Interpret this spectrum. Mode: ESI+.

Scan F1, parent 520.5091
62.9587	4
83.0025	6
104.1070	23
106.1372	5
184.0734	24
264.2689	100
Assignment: Head-group and chain ions give ceramide: Cer 18:1;O2/16:0, C34H67NO3, [M+H-H2O]+. Observed at 8.6 min.
Fragment ions: 264.2689 C18H34N+

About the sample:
Source: Mus musculus
MS platform: Q Exactive
Preparation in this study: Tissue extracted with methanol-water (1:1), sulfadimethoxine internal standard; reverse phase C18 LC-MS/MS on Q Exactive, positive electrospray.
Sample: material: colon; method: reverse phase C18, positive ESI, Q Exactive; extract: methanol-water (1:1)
Project: ABX 3D Mouse Plates 1-16
Tags: 3DMouse
